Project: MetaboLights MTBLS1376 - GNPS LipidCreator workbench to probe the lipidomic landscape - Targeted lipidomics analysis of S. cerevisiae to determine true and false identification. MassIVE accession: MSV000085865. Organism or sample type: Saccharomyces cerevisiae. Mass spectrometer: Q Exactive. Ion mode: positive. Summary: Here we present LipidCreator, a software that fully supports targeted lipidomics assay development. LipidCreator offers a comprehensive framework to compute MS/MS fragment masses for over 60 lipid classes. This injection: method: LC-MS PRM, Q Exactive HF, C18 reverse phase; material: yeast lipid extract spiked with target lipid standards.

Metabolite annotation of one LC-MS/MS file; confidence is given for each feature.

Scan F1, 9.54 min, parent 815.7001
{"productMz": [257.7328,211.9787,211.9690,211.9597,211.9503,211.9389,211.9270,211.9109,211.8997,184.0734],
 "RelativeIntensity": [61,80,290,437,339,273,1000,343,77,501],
 "assignment": ["","","","","","","","","","C5H15NO4P+"]}
SM 42:1;O2, C47H95N2O6P, [M+H]+; sphingomyelin by its class-specific fragments. Only the total of carbons and double bonds is known.

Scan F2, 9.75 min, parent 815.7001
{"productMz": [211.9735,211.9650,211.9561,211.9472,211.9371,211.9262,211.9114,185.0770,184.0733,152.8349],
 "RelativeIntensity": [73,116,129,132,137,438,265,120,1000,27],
 "assignment": ["","","","","","","","","C5H15NO4P+",""]}
Level 3: SM 42:1;O2 | C47H95N2O6P | [M+H]+. Sum composition; the individual chains are not resolved.

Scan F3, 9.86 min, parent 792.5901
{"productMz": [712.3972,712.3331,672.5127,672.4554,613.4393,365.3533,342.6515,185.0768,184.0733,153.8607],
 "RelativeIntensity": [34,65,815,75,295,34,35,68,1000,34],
 "assignment": ["","","C41H71NO4P+","","","","","","C5H15NO4P+",""]}
Level 3: PC O-38:6 | C46H82NO7P | [M+H]+. Sum composition; the individual chains are not resolved.

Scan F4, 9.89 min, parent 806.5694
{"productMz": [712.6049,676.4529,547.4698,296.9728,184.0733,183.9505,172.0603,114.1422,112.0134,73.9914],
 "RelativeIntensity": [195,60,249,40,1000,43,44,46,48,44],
 "assignment": ["","","","","C5H15NO4P+","","C7H10NO4+","","",""]}
Fragments are those of a phosphatidylcholine. Mass fits PC 38:6, C46H80NO8P, as [M+H]+. Only the total of carbons and double bonds is known.

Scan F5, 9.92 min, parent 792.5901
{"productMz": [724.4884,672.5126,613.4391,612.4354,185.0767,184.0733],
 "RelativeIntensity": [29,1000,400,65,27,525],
 "assignment": ["","C41H71NO4P+","","","","C5H15NO4P+"]}
ether phosphatidylcholine; PC O-38:6; C46H82NO7P; [M+H]+.

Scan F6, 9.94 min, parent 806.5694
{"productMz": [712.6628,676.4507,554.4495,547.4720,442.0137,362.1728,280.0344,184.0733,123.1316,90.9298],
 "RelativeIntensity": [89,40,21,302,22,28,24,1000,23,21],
 "assignment": ["","","","C35H63O4+","","","","C5H15NO4P+","",""]}
Lipid: PC 38:6 (C46H80NO8P, [M+H]+).

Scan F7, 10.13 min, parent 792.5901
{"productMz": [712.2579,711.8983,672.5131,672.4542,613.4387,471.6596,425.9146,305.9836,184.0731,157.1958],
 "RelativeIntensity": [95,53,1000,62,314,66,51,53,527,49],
 "assignment": ["","","C41H71NO4P+","","","","","","C5H15NO4P+","C11H25+"]}
Lipid: PC O-38:6 (C46H82NO7P, [M+H]+). Only the total of carbons and double bonds is known.

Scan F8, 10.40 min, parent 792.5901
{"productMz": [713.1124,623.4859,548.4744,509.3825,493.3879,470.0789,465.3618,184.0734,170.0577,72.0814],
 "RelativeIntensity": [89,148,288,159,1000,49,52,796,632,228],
 "assignment": ["","","","","","","","C5H15NO4P+","C4H13NO4P+","C4H10N+"]}
Lipid: PC O-38:6 (C46H82NO7P, [M+H]+). Only the total of carbons and double bonds is known.

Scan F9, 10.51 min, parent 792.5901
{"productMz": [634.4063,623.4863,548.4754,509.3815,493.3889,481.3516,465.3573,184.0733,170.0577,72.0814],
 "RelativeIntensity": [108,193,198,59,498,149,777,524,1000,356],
 "assignment": ["","","","","","","","C5H15NO4P+","C4H13NO4P+","C4H10N+"]}
Lipid: PC O-38:6 (C46H82NO7P, [M+H]+).

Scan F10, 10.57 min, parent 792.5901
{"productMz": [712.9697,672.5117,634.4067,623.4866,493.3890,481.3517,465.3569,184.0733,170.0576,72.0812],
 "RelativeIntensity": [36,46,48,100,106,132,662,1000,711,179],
 "assignment": ["","C41H71NO4P+","","","","","","C5H15NO4P+","C4H13NO4P+","C4H10N+"]}
Lipid: PC O-38:6 (C46H82NO7P, [M+H]+).

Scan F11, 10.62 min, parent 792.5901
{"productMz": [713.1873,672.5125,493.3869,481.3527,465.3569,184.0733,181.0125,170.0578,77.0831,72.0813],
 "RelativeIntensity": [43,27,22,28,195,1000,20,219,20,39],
 "assignment": ["","","","","","C5H15NO4P+","","C4H13NO4P+","",""]}
ether phosphatidylcholine; PC O-38:6; C46H82NO7P; [M+H]+. Sum composition; the individual chains are not resolved.

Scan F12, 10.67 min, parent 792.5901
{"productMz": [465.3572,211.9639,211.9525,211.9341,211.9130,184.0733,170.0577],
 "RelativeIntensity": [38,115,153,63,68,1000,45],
 "assignment": ["","","","","","C5H15NO4P+","C4H13NO4P+"]}
Level 3: PC O-38:6 | C46H82NO7P | [M+H]+.

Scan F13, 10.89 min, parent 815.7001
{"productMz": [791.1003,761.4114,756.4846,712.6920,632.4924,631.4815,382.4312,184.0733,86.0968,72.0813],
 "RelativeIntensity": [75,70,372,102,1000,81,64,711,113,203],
 "assignment": ["","","","","","C34H68N2O6P+","","C5H15NO4P+","C5H12N+","C4H10N+"]}
[M+H]+ of SM 42:1;O2, C47H95N2O6P (rule-based lipid annotation).

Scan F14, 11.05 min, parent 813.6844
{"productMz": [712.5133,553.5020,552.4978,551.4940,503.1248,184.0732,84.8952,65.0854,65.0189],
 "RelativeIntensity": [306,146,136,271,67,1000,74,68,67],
 "assignment": ["","","","","","C5H15NO4P+","","",""]}
Lipid: SM 42:2;O2 (C47H93N2O6P, [M+H]+).

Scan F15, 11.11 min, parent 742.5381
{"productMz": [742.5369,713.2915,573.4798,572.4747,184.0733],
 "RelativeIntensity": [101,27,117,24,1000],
 "assignment": ["C41H77NO8P+ precursor","","","","C5H15NO4P+"]}
Composition C41H77NO8P+; not identified further. Likely class: Glycerophospholipids.

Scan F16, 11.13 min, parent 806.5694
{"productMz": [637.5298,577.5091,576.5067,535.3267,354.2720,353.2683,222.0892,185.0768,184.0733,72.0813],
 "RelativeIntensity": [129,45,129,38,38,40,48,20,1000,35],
 "assignment": ["","","","","","C21H37O4+","C8H17NO4P+","","C5H15NO4P+",""]}
Level 3: PC 38:6 | C46H80NO8P | [M+H]+. Only the total of carbons and double bonds is known.

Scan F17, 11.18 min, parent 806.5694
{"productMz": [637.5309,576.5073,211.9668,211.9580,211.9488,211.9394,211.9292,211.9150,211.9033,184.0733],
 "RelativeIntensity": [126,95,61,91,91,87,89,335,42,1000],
 "assignment": ["C39H74O4P+","","","","","","","","","C5H15NO4P+"]}
Lipid: PC 38:6 (C46H80NO8P, [M+H]+). Sum composition; the individual chains are not resolved.

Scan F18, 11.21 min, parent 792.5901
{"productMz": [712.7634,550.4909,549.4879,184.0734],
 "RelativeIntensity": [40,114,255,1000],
 "assignment": ["","","C35H65O4+","C5H15NO4P+"]}
ether phosphatidylcholine; PC O-38:6; C46H82NO7P; [M+H]+. Only the total of carbons and double bonds is known.

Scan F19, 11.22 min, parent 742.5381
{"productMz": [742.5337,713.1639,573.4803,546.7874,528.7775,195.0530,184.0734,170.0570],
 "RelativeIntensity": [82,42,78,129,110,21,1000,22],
 "assignment": ["C41H77NO8P+ precursor","","","","","","C5H15NO4P+",""]}
Composition C41H77NO8P+; not identified further. Likely class: Glycerophospholipids.

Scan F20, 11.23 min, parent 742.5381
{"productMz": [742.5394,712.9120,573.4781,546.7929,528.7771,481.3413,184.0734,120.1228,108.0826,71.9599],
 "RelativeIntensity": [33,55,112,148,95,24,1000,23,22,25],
 "assignment": ["C41H77NO8P+ precursor","","","","","","C5H15NO4P+","","",""]}
Composition C41H77NO8P+; not identified further. Likely class: Glycerophospholipids.

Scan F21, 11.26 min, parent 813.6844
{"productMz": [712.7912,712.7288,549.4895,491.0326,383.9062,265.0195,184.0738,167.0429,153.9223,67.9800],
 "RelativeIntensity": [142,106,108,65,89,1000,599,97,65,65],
 "assignment": ["","","","","","","C5H15NO4P+","","",""]}
Lipid: SM 42:2;O2 (C47H93N2O6P, [M+H]+).

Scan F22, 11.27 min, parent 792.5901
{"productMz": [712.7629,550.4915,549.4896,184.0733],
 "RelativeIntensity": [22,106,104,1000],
 "assignment": ["","","C35H65O4+","C5H15NO4P+"]}
[M+H]+ of PC O-38:6, C46H82NO7P (rule-based lipid annotation).

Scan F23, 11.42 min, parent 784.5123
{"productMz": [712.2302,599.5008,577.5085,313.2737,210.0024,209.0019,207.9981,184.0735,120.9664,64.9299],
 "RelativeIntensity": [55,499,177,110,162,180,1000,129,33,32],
 "assignment": ["","","C36H67NO4+•","C19H37O3+","","","","","",""]}
phosphatidylserine; PS 36:4; C42H74NO10P; [M+H]+. Sum composition; the individual chains are not resolved.

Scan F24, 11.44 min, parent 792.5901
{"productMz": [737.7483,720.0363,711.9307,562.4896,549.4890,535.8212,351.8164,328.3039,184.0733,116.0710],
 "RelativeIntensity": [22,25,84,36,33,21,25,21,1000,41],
 "assignment": ["","","","","","","","","C5H15NO4P+","C5H10NO2+"]}
Lipid: PC O-38:6 (C46H82NO7P, [M+H]+).

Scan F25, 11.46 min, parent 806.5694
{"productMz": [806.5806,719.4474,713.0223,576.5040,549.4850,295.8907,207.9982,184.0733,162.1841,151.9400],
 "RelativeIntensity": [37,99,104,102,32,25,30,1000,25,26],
 "assignment": ["","","","","","","","C5H15NO4P+","",""]}
Lipid: PC 38:6 (C46H80NO8P, [M+H]+). Sum composition; the individual chains are not resolved.

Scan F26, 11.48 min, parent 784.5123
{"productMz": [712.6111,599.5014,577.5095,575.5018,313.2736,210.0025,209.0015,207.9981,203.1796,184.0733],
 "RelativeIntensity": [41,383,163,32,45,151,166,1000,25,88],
 "assignment": ["","","","","C19H37O3+","","","","",""]}
[M+H]+ of PS 36:4, C42H74NO10P (rule-based lipid annotation).

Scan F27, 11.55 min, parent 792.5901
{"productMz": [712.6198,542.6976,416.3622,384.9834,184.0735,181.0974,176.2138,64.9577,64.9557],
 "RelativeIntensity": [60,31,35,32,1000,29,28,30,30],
 "assignment": ["","","","","C5H15NO4P+","","","",""]}
[M+H]+ of PC O-38:6, C46H82NO7P (rule-based lipid annotation). Only the total of carbons and double bonds is known.

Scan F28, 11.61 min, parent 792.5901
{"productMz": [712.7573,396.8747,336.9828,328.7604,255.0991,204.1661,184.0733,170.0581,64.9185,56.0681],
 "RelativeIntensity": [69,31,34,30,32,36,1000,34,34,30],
 "assignment": ["","","","","","","C5H15NO4P+","","",""]}
[M+H]+ of PC O-38:6, C46H82NO7P (rule-based lipid annotation).

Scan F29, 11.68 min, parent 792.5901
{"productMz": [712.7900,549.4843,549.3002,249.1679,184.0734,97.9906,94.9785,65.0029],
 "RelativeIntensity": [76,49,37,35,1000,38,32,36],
 "assignment": ["","","","","C5H15NO4P+","","",""]}
[M+H]+ of PC O-38:6, C46H82NO7P (rule-based lipid annotation). Sum composition; the individual chains are not resolved.

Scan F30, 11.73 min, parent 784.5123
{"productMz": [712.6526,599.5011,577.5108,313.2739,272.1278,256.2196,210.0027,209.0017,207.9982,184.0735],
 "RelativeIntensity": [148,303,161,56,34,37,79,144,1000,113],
 "assignment": ["","","","C19H37O3+","","","","","",""]}
Lipid: PS 36:4 (C42H74NO10P, [M+H]+).

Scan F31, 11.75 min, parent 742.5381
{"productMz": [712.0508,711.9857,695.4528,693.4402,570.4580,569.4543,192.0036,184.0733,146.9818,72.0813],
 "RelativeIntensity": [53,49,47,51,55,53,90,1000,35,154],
 "assignment": ["","","","","","C30H66O7P+","","C5H15NO4P+","","C4H10N+"]}
Tentative composition C41H77NO8P+.

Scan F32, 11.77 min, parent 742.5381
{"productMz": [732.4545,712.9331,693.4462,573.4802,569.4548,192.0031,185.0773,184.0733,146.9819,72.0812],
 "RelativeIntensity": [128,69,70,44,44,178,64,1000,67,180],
 "assignment": ["","","","","C30H66O7P+","","","C5H15NO4P+","","C4H10N+"]}
Tentative composition C41H77NO8P+.

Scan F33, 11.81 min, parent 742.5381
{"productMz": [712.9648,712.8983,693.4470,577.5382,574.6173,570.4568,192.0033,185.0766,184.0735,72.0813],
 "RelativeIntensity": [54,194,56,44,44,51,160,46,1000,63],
 "assignment": ["","","","","","","","","C5H15NO4P+","C4H10N+"]}
Composition C41H77NO8P+; not identified further. Likely class: Glycerophospholipids.

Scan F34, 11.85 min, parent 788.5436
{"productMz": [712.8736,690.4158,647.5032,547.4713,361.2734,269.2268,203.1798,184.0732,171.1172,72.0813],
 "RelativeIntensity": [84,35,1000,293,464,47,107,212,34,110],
 "assignment": ["","","C36H72O7P+","C35H63O4+","C23H37O3+","C20H29+","C15H23+","C5H15NO4P+","","C4H10N+"]}
Lipid PS 36:2 (C42H78NO10P, [M+H]+); chains and positions are not fixed.

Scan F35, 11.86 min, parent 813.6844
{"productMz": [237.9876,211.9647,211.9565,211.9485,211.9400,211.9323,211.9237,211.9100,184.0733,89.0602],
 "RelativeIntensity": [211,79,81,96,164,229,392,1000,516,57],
 "assignment": ["","","","","","","","","C5H15NO4P+",""]}
SM 42:2;O2, C47H93N2O6P, [M+H]+; sphingomyelin by its class-specific fragments. Sum composition; the individual chains are not resolved.

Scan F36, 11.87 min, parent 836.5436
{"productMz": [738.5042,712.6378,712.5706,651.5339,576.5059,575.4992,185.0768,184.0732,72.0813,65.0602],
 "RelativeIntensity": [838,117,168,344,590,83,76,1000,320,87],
 "assignment": ["","","","","","","","","C4H10N+",""]}
PS 40:6, C46H78NO10P, [M+H]+; phosphatidylserine by its class-specific fragments.

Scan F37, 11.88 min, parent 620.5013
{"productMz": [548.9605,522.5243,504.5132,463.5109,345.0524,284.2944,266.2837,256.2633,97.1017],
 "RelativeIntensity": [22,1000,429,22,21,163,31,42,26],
 "assignment": ["","C34H68NO2+ (H3PO4 lost)","","","","C18H38NO+","","C16H34NO+",""]}
Lipid CerP 34:0;O2 (C34H70NO6P, [M+H]+); chains and positions are not fixed.

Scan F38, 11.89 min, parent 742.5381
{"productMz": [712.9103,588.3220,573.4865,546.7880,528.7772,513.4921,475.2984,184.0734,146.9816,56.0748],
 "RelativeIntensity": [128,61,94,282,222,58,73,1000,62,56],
 "assignment": ["","","","","","","","C5H15NO4P+","",""]}
Likely formula C41H76NO8P ([M+H]+, ion C41H77NO8P+). Likely class: Glycerophospholipids.
